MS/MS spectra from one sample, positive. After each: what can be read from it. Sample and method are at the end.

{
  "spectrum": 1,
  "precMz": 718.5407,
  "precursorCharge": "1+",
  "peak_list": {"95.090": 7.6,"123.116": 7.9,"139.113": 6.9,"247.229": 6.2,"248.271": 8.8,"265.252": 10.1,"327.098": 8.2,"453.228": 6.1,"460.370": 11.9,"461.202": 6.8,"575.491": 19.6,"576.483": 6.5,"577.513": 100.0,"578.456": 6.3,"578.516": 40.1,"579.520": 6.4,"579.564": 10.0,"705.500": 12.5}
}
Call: Level 3: PE 34:1 | C39H76NO8P | [M+H]+. Observed at 12.2 min.
Peak formulas, by exact mass: 123.116 C9H15+ | 265.252 C18H33O+ | 327.098 C15H20O6P+ | 578.456 C31H65NO6P+ loss of C8H12O2

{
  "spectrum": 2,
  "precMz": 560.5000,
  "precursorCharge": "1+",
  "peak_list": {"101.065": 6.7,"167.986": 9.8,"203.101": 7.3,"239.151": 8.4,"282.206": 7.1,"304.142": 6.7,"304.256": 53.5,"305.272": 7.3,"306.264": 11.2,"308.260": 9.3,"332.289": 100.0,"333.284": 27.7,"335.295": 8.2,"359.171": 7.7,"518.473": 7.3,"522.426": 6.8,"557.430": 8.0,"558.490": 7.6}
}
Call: C34H67NNaO3+; most likely C34H67NO3 as [M+Na]+. No structure assigned. This ion alone may not settle the call. Estimated probability 0.91. Observed at 10.8 min.
Peak formulas, by exact mass: 308.260 C19H34NO2+ | 332.289 C20H39NNaO+ | 335.295 C22H39O2+

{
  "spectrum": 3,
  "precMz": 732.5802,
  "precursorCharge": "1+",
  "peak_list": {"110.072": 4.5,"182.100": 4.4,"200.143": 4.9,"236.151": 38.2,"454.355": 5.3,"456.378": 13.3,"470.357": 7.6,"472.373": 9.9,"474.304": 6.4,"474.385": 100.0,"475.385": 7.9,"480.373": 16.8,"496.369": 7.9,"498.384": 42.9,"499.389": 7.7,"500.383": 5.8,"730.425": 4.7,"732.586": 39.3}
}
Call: Lipid: DGTS 34:4 (C44H77NO7, [M+H]+). Observed at 11.4 min.
Peak formulas, by exact mass: 200.143 C14H18N+ | 454.355 C26H48NO5+

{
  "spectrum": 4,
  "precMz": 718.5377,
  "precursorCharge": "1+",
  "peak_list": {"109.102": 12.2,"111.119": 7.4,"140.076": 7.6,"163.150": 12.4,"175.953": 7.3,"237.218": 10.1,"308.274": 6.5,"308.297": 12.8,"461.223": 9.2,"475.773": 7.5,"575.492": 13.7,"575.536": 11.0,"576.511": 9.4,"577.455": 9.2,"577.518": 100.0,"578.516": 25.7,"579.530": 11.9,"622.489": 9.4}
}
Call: Level 3: PE 34:1 | C39H76NO8P | [M+H]+. Observed at 12.3 min.
Peak formulas, by exact mass: 109.102 C8H13+ | 575.536 C38H71O3+ loss of CH6NO5P | 576.511 C33H71NO4P+ loss of C6H6O4 | 577.455 C32H66O6P+ loss of C7H11NO2 | 577.518 C37H69O4+ loss of C2H8NO4P | 578.516 C36H68NO4+ loss of C3H9O4P | 579.530 C37H71O4+ loss of C2H6NO4P

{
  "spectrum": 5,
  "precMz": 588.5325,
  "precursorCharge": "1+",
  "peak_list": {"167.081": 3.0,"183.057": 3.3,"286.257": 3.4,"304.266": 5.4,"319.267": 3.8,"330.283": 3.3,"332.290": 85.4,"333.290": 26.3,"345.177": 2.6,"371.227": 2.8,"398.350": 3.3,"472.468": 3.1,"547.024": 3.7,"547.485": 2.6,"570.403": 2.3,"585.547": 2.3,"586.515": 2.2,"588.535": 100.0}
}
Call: C36H71NNaO3+; most likely C36H71NO3 as [M+Na]+. No structure assigned. This ion alone may not settle the call. Estimated probability 0.90. Observed at 11.8 min.
Peak formulas, by exact mass: 332.290 C20H39NNaO+ | 588.535 C36H71NNaO3+ (precursor)

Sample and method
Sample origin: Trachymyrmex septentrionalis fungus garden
MS platform: maXis
Preparation in this study: Fungus garden extracted with DCM:MeOH 2:1; UPLC on Kinetex 1.7 um C18 column (50x2.1 mm) with maXis Q-TOF (Bruker) ESI MS/MS.
Extract: DCM:MeOH 2:1
Method: C18 UHPLC, maXis Q-TOF ESI
Material: fungus garden
Title: 20180213 NSF FGA metadata MassIVE
Repository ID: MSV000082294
